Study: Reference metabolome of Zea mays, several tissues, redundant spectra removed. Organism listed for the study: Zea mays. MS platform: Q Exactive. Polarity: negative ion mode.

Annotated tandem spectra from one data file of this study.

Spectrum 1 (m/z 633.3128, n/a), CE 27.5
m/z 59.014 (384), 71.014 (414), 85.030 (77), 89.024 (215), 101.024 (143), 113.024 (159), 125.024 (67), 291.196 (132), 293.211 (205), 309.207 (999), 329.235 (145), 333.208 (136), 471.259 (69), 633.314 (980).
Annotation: Ion C30H49O14-, likely [M-H]- of C30H50O14; structure open.
Fragment ions: m/z 59.014 C2H3O2-; m/z 71.014 C3H3O2-; m/z 85.030 C4H5O2-; m/z 89.024 C3H5O3-; m/z 101.024 C4H5O3-; m/z 113.024 C5H5O3-; m/z 125.024 C6H5O3-; m/z 291.196 C18H27O3-; m/z 293.211 C18H29O3-; m/z 309.207 C18H29O4-; m/z 333.208 C20H29O4-; m/z 471.259 C24H39O9-; m/z 633.314 C30H49O14- (precursor)

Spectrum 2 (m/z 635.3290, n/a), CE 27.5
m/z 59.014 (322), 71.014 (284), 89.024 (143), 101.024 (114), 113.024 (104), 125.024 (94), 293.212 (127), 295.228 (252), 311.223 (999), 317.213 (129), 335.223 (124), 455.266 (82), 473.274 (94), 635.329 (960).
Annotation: The ion is C30H51O14-.
Fragment ions: m/z 59.014 C2H3O2-; m/z 71.014 C3H3O2-; m/z 89.024 C3H5O3-; m/z 101.024 C4H5O3-; m/z 113.024 C5H5O3-; m/z 125.024 C6H5O3-; m/z 293.212 C18H29O3-; m/z 295.228 C18H31O3-; m/z 311.223 C18H31O4-; m/z 335.223 C20H31O4-; m/z 455.266 C24H39O8-; m/z 473.274 C24H41O9-; m/z 635.329 C30H51O14- (precursor)

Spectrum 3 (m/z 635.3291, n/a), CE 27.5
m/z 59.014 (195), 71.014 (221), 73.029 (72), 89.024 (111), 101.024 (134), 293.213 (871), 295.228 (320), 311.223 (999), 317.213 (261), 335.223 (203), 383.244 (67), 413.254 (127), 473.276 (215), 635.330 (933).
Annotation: Ion C30H51O14-, likely [M-H]- of C30H52O14; structure open.
Fragment ions: m/z 59.014 C2H3O2-; m/z 71.014 C3H3O2-; m/z 73.029 C3H5O2-; m/z 89.024 C3H5O3-; m/z 101.024 C4H5O3-; m/z 293.213 C18H29O3-; m/z 295.228 C18H31O3-; m/z 311.223 C18H31O4-; m/z 317.213 C20H29O3-; m/z 335.223 C20H31O4-; m/z 383.244 C21H35O6-; m/z 413.254 C22H37O7-; m/z 473.276 C24H41O9-; m/z 635.330 C30H51O14- (precursor)

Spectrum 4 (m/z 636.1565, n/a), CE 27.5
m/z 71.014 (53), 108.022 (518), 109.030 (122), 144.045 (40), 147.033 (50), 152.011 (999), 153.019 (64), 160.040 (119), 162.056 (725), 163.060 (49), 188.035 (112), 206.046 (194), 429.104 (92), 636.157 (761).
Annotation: Level 4: C28H31NO16 | [M-H]-.
Fragment ions: m/z 71.014 C3H3O2-; m/z 108.022 C6H4O2-•; m/z 109.030 C6H5O2-; m/z 144.045 C9H6NO-; m/z 152.011 C7H4O4-•; m/z 153.019 C7H5O4-; m/z 160.040 C9H6NO2-; m/z 162.056 C9H8NO2-; m/z 188.035 C10H6NO3-; m/z 206.046 C10H8NO4-; m/z 429.104 C18H21O12-; m/z 636.157 C28H30NO16- (precursor)

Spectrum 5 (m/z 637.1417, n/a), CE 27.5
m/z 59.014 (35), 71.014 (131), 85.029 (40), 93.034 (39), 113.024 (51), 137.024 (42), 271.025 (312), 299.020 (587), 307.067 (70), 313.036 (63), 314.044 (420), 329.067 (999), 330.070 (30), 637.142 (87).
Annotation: Ion C28H29O17-, likely [M-H]- of C28H30O17; structure open. Likely class: Flavonoids.
Fragment ions: m/z 71.014 C3H3O2-; m/z 85.029 C4H5O2-; m/z 113.024 C5H5O3-; m/z 137.024 C7H5O3-; m/z 307.067 C11H15O10-; m/z 314.044 C16H10O7-•; m/z 329.067 C17H13O7-; m/z 637.142 C28H29O17- (precursor)

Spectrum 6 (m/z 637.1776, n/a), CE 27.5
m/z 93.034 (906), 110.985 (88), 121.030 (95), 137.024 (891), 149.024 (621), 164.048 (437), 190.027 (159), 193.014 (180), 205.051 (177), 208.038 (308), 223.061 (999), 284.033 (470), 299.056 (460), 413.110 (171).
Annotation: Ion C29H33O16-, likely [M-H]- of C29H34O16; structure open.
Fragment ions: m/z 93.034 C6H5O-; m/z 121.030 C7H5O2-; m/z 137.024 C7H5O3-; m/z 149.024 C8H5O3-; m/z 164.048 C9H8O3-•; m/z 190.027 C10H6O4-•; m/z 193.014 C9H5O5-; m/z 205.051 C11H9O4-; m/z 208.038 C10H8O5-•; m/z 223.061 C11H11O5-; m/z 284.033 C15H8O6-•; m/z 299.056 C16H11O6-; m/z 413.110 C18H21O11-
Candidates, with the chance of each: COc1cc(C=CC(=O)OCC2(O)COC(OC3C(Oc4ccc(C(=O)O)cc4)OC(CO)C(O)C3O)C2O)cc(OC)c1O as [M-H]- (in silico) 10%; Disinapoyl Hexoside, COc1cc(C=CC(=O)OC2OC(CO)C(O)C(O)C2OC(=O)C=Cc2cc(OC)c(O)c(OC)c2)cc(OC)c1O as [M+HCOO]- 3%; something else 87%

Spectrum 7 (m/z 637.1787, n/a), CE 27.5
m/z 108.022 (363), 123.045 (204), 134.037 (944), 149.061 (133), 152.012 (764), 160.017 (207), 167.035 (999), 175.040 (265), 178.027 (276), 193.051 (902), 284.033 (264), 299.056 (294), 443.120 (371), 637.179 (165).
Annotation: The ion is C29H33O16-.
Fragment ions: m/z 108.022 C6H4O2-•; m/z 123.045 C7H7O2-; m/z 134.037 C8H6O2-•; m/z 149.061 C9H9O2-; m/z 152.012 C7H4O4-•; m/z 167.035 C8H7O4-; m/z 175.040 C10H7O3-; m/z 178.027 C9H6O4-•; m/z 193.051 C10H9O4-; m/z 284.033 C15H8O6-•; m/z 299.056 C16H11O6-; m/z 443.120 C19H23O12-; m/z 637.179 C29H33O16- (precursor)

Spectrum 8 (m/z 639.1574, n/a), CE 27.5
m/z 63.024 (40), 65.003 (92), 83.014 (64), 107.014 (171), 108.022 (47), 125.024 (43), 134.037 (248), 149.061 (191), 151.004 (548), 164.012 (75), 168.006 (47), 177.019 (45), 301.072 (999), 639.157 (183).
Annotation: Ion C28H31O17-, likely [M-H]- of C28H32O17; structure open. Likely class: Flavonoids.
Fragment ions: m/z 63.024 C5H3-; m/z 65.003 C4HO-; m/z 83.014 C4H3O2-; m/z 125.024 C6H5O3-; m/z 134.037 C8H6O2-•; m/z 149.061 C9H9O2-; m/z 177.019 C9H5O4-; m/z 301.072 C16H13O6-; m/z 639.157 C28H31O17- (precursor)

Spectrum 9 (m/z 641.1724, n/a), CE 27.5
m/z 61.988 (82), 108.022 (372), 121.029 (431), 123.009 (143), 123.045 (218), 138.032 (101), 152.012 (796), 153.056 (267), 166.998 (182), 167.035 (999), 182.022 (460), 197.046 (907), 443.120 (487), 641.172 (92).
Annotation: The ion is C28H33O17-. Likely class: Tannins.
Fragment ions: m/z 108.022 C6H4O2-•; m/z 121.029 C7H5O2-; m/z 123.045 C7H7O2-; m/z 138.032 C7H6O3-•; m/z 152.012 C7H4O4-•; m/z 153.056 C8H9O3-; m/z 167.035 C8H7O4-; m/z 182.022 C8H6O5-•; m/z 197.046 C9H9O5-; m/z 443.120 C19H23O12-; m/z 641.172 C28H33O17- (precursor)

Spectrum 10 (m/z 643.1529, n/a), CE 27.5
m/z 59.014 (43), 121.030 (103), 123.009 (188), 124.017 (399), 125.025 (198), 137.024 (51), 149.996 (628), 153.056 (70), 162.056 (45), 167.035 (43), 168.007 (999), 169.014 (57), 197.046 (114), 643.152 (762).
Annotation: Ion C27H31O18-, likely [M-H]- of C27H32O18; structure open.
Fragment ions: m/z 59.014 C2H3O2-; m/z 121.030 C7H5O2-; m/z 124.017 C6H4O3-•; m/z 125.025 C6H5O3-; m/z 137.024 C7H5O3-; m/z 153.056 C8H9O3-; m/z 167.035 C8H7O4-; m/z 168.007 C7H4O5-•; m/z 169.014 C7H5O5-; m/z 197.046 C9H9O5-; m/z 643.152 C27H31O18- (precursor)

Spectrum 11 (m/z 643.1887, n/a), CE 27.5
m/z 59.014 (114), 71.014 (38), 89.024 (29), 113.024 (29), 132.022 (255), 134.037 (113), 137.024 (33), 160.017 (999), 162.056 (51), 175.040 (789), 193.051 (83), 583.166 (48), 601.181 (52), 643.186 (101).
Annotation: Ion C28H35O17-, likely [M-H]- of C28H36O17; structure open. Likely class: Carboxylic acids and derivatives.
Fragment ions: m/z 59.014 C2H3O2-; m/z 134.037 C8H6O2-•; m/z 175.040 C10H7O3-; m/z 193.051 C10H9O4-; m/z 583.166 C26H31O15- (loss of C2H4O2); m/z 643.186 C28H35O17- (precursor)

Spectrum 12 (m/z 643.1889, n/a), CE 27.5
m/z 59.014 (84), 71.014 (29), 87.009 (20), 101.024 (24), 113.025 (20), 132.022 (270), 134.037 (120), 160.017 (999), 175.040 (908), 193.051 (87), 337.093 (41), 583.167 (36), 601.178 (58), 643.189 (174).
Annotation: Ion C28H35O17-, likely [M-H]- of C28H36O17; structure open. Likely class: Carboxylic acids and derivatives.
Fragment ions: m/z 59.014 C2H3O2-; m/z 134.037 C8H6O2-•; m/z 175.040 C10H7O3-; m/z 193.051 C10H9O4-; m/z 337.093 C16H17O8-; m/z 601.178 C26H33O16- (loss of C2H2O); m/z 643.189 C28H35O17- (precursor)

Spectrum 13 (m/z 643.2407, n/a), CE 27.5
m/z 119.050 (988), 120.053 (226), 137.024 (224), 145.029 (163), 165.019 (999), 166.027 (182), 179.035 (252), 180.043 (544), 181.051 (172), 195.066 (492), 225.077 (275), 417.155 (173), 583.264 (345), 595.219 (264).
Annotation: Ion C33H39O13-, likely [M-H]- of C33H40O13; structure open. Likely class: Furanoid lignans.
Fragment ions: m/z 119.050 C8H7O-; m/z 137.024 C7H5O3-; m/z 145.029 C9H5O2-; m/z 165.019 C8H5O4-; m/z 166.027 C8H6O4-•; m/z 179.035 C9H7O4-; m/z 180.043 C9H8O4-•; m/z 181.051 C9H9O4-; m/z 195.066 C10H11O4-; m/z 225.077 C11H13O5-; m/z 417.155 C22H25O8-; m/z 595.219 C32H35O11- (loss of CH4O2)
Candidates for C33H40O13 [M-H]-, with the chance of each: COc1cc(C(O)C(CO)Oc2c(OC)cc(C3OCC4C(c5cc(OC)c(O)c(OC)c5)OCC34)cc2OC)cc(OC)c1O 28%; COc1cc(C2OCC3C(c4cc(OC)c(OC(CO)C(O)c5ccc(OC)c(O)c5OC)c(OC)c4)OCC23)cc(OC)c1O 12%; something else 60%

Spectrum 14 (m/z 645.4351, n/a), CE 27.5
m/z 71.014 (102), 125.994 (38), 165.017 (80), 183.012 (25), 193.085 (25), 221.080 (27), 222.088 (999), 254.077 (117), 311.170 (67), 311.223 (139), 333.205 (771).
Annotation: No annotation.

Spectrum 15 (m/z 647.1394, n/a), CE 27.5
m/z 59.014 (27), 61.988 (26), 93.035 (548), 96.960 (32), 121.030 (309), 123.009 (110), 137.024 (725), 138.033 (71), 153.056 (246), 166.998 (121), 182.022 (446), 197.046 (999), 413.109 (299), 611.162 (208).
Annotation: Level 3: related to the [M+Cl]- ion of Seguinoside F, COc1cc(C(=O)OCC2(O)COC(OC3C(Oc4ccc(O)cc4)OC(CO)C(O)C3O)C2O)cc(OC)c1O, with +CO (+27.9949 Da). Ion C27H32ClO16-, neutral C27H32O16. The link is tentative.
Fragment ions: m/z 121.030 C7H5O2-; m/z 137.024 C7H5O3-; m/z 153.056 C8H9O3-; m/z 182.022 C8H6O5-•; m/z 197.046 C9H9O5-; m/z 413.109 C18H21O11-; m/z 611.162 C27H31O16- (loss of HCl)

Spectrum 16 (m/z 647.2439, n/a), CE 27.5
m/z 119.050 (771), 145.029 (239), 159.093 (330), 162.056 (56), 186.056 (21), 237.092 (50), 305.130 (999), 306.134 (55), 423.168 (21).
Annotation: Unknown.

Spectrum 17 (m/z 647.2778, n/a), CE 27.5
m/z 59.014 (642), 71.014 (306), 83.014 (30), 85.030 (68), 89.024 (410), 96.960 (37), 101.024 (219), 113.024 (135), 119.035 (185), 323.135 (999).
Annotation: The ion is C26H47O18-.
Fragment ions: m/z 59.014 C2H3O2-; m/z 71.014 C3H3O2-; m/z 85.030 C4H5O2-; m/z 89.024 C3H5O3-; m/z 101.024 C4H5O3-; m/z 113.024 C5H5O3-; m/z 119.035 C4H7O4-; m/z 323.135 C13H23O9-

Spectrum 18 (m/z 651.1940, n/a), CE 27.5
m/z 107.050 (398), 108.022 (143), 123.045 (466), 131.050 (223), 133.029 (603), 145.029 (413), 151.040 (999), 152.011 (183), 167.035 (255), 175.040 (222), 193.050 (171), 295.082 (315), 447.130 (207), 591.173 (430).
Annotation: The ion is C30H35O16-.
Fragment ions: m/z 107.050 C7H7O-; m/z 108.022 C6H4O2-•; m/z 123.045 C7H7O2-; m/z 131.050 C9H7O-; m/z 133.029 C8H5O2-; m/z 145.029 C9H5O2-; m/z 151.040 C8H7O3-; m/z 152.011 C7H4O4-•; m/z 167.035 C8H7O4-; m/z 175.040 C10H7O3-; m/z 193.050 C10H9O4-; m/z 295.082 C14H15O7-; m/z 447.130 C22H23O10-; m/z 591.173 C28H31O14- (loss of C2H4O2)

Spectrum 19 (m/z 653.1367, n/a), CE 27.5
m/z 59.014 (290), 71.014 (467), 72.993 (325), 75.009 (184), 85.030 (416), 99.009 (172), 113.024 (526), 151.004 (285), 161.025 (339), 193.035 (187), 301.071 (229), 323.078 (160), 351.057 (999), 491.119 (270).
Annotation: The ion is C28H29O18-.
Fragment ions: m/z 59.014 C2H3O2-; m/z 71.014 C3H3O2-; m/z 72.993 C2HO3-; m/z 75.009 C2H3O3-; m/z 85.030 C4H5O2-; m/z 99.009 C4H3O3-; m/z 113.024 C5H5O3-; m/z 161.025 C9H5O3-; m/z 193.035 C6H9O7-; m/z 301.071 C16H13O6-; m/z 323.078 C15H15O8-; m/z 351.057 C12H15O12-; m/z 491.119 C23H23O12-

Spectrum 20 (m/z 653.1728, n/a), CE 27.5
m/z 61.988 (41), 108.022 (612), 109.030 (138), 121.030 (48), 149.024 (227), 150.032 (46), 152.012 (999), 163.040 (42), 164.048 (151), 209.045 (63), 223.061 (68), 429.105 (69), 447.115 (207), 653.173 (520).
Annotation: Ion C29H33O17-, likely [M-H]- of C29H34O17; structure open.
Fragment ions: m/z 108.022 C6H4O2-•; m/z 109.030 C6H5O2-; m/z 121.030 C7H5O2-; m/z 149.024 C8H5O3-; m/z 152.012 C7H4O4-•; m/z 163.040 C9H7O3-; m/z 164.048 C9H8O3-•; m/z 209.045 C10H9O5-; m/z 223.061 C11H11O5-; m/z 447.115 C18H23O13-; m/z 653.173 C29H33O17- (precursor)
Candidates for C29H34O17 [M-H]-, with the chance of each: COc1cc(C=CC(=O)OCC2(O)COC(OC3C(Oc4ccc(O)c(C(=O)O)c4)OC(CO)C(O)C3O)C2O)cc(OC)c1O (in silico) 15%; something else 85%
